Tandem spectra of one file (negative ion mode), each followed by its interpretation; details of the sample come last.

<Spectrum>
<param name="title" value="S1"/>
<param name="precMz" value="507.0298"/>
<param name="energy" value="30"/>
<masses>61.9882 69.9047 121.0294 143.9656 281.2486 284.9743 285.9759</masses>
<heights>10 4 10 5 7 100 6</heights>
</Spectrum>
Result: Unknown. Retention time: 1.3 min.

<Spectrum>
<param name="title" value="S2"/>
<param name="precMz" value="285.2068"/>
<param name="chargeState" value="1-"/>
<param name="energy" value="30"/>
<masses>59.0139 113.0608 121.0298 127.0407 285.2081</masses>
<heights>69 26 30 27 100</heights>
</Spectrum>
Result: Ion formula C16H29O4-; adduct and structure open. Retention time: 1.3 min.
Peak assignments: 59.0139: C2H3O2- | 113.0608: C6H9O2- | 121.0298: C7H5O2- | 127.0407: C6H7O3- | 285.2081: C16H29O4- precursor

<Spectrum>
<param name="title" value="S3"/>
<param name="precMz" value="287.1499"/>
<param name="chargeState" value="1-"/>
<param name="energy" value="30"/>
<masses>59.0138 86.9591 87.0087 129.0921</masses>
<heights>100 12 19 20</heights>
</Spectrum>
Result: Ion formula C14H23O6-; adduct and structure open. Retention time: 1.3 min.
Peak assignments: 59.0138: C2H3O2- | 87.0087: C3H3O3- | 129.0921: C7H13O2-

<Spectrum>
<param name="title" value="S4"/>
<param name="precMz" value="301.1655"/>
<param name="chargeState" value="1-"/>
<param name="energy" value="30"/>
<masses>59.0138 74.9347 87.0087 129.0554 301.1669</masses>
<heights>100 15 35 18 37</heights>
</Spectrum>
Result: Ion formula C15H25O6-; adduct and structure open. Retention time: 1.3 min.
Peak assignments: 59.0138: C2H3O2- | 87.0087: C3H3O3- | 129.0554: C6H9O3- | 301.1669: C15H25O6- precursor

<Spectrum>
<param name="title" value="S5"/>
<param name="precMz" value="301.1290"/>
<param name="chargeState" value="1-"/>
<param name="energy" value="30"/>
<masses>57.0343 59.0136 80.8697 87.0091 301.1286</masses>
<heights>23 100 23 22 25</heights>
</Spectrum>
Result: Ion formula C14H21O7-; adduct and structure open. Retention time: 1.3 min.
Peak assignments: 57.0343: C3H5O- | 59.0136: C2H3O2- | 87.0091: C3H3O3- | 301.1286: C14H21O7- precursor

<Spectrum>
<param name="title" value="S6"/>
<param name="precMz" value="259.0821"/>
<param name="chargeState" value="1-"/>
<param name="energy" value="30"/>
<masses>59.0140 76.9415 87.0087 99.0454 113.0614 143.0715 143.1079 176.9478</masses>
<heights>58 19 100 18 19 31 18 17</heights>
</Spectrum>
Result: Ion formula C11H15O7-; adduct and structure open. Retention time: 1.3 min.
Peak assignments: 59.0140: C2H3O2- | 87.0087: C3H3O3- | 99.0454: C5H7O2- | 113.0614: C6H9O2- | 143.0715: C7H11O3- | 143.1079: C8H15O2-

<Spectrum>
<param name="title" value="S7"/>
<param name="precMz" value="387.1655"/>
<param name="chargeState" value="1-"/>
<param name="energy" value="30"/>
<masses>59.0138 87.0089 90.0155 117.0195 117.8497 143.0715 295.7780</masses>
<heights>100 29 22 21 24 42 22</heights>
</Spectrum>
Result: Ion formula C18H27O9-; adduct and structure open. Retention time: 1.3 min.
Peak assignments: 59.0138: C2H3O2- | 87.0089: C3H3O3- | 117.0195: C4H5O4- | 143.0715: C7H11O3-

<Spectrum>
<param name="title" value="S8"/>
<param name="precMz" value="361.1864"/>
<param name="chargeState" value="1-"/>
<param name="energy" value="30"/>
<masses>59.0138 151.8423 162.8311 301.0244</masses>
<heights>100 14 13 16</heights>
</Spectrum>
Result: Ion formula C17H29O8-; adduct and structure open. Retention time: 1.3 min.
Peak assignments: 59.0138: C2H3O2-

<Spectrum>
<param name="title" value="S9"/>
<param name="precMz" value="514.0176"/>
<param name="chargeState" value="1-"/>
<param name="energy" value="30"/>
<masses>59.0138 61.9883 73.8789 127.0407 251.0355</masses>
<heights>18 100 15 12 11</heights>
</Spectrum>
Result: No confident match or formula. Retention time: 1.3 min.

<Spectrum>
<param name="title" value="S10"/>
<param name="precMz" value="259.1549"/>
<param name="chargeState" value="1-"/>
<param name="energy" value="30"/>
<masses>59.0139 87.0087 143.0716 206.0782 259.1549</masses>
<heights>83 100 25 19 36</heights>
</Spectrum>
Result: Ion formula C13H23O5-; adduct and structure open. Retention time: 1.3 min.
Peak assignments: 59.0139: C2H3O2- | 87.0087: C3H3O3- | 143.0716: C7H11O3- | 259.1549: C13H23O5- precursor

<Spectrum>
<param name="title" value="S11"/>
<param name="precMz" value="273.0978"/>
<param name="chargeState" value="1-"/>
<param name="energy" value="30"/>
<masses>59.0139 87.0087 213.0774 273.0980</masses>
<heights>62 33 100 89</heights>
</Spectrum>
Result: Ion formula C12H17O7-; adduct and structure open. Retention time: 1.4 min.
Peak assignments: 59.0139: C2H3O2- | 87.0087: C3H3O3- | 213.0774: C10H13O5- loss of C2H4O2 | 273.0980: C12H17O7- precursor

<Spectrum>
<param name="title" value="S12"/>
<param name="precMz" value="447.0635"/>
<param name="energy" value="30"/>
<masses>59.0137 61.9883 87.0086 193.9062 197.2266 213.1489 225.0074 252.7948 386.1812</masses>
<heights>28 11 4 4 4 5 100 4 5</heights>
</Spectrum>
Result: No annotation. Retention time: 1.4 min.

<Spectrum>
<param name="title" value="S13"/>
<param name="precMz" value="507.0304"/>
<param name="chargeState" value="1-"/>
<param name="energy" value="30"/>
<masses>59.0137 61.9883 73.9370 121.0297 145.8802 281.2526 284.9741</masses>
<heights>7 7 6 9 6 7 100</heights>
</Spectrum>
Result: No annotation. Retention time: 1.4 min.

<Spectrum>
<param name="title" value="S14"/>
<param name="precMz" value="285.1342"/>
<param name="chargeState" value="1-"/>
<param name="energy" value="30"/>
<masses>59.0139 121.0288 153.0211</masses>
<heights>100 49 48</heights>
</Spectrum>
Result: Ion formula C14H21O6-; adduct and structure open. Retention time: 1.4 min.
Candidates for C12H18O4 [M+CH3COO]-, with the chance of each: CCC(O)c1cc(OC)c(OC)c(OC)c1, p=17% | 1-(2,4,5-trimethoxyphenyl)propan-1-ol, CCC(O)c1cc(OC)c(OC)cc1OC, p=7% | other, p=76%
Peak assignments: 59.0139: C2H3O2- | 121.0288: C7H5O2-

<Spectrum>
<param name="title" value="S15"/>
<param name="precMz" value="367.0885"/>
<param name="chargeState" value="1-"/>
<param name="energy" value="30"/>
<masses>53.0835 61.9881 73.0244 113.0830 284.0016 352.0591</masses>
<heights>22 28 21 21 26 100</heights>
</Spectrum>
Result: No annotation. Retention time: 1.4 min.

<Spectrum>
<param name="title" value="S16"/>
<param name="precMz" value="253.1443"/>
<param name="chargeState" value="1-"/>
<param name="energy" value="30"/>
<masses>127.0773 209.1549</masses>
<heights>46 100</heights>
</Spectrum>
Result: Ion formula C14H21O4-; adduct and structure open. Retention time: 1.4 min.
Peak assignments: 127.0773: C7H11O2- | 209.1549: C13H21O2- loss of CO2

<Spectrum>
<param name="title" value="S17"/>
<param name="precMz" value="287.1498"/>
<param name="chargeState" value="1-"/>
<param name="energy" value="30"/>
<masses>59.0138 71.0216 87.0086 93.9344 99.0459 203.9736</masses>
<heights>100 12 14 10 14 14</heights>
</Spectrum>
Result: Ion formula C14H23O6-; adduct and structure open. Retention time: 1.4 min.
Peak assignments: 59.0138: C2H3O2- | 87.0086: C3H3O3- | 99.0459: C5H7O2-

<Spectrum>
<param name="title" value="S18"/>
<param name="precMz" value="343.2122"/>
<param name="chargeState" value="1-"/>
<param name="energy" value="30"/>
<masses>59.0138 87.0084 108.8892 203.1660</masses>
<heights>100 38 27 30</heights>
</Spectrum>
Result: Ion formula C18H31O6-; adduct and structure open. Retention time: 1.4 min.
Peak assignments: 59.0138: C2H3O2- | 87.0084: C3H3O3- | 203.1660: C11H23O3-

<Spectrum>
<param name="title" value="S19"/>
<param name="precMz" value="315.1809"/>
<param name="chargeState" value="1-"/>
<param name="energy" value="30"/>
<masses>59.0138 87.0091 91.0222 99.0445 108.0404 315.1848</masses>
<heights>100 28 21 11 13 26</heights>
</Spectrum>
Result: Ion formula C16H27O6-; adduct and structure open. Retention time: 1.4 min.
Peak assignments: 59.0138: C2H3O2- | 87.0091: C3H3O3- | 99.0445: C5H7O2- | 315.1848: C16H27O6- precursor

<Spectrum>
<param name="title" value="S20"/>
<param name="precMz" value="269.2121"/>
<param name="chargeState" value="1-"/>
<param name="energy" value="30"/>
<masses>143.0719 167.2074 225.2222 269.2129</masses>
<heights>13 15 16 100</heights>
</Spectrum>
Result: Ion formula C16H29O3-; adduct and structure open. Retention time: 1.4 min.
Candidates for C16H30O3 [M-H]-, with the chance of each: 3-oxopalmitic acid, CCCCCCCCCCCCCC(=O)CC(=O)O, p=17% | other, p=83%
Peak assignments: 143.0719: C7H11O3- | 225.2222: C15H29O- loss of CO2 | 269.2129: C16H29O3- precursor

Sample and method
Sample origin: Caenorhabditis elegans
Acquired on: Thermo Orbitrap ID-X Tribrid
Time: day 1 adult
Material: whole worms (day 1 adults)
Genotype: osm-8(dr170) mutant
Medium: NGM plates with OP50, 51 mM NaCl
Method: negative mode lipidomics, C18
Sample: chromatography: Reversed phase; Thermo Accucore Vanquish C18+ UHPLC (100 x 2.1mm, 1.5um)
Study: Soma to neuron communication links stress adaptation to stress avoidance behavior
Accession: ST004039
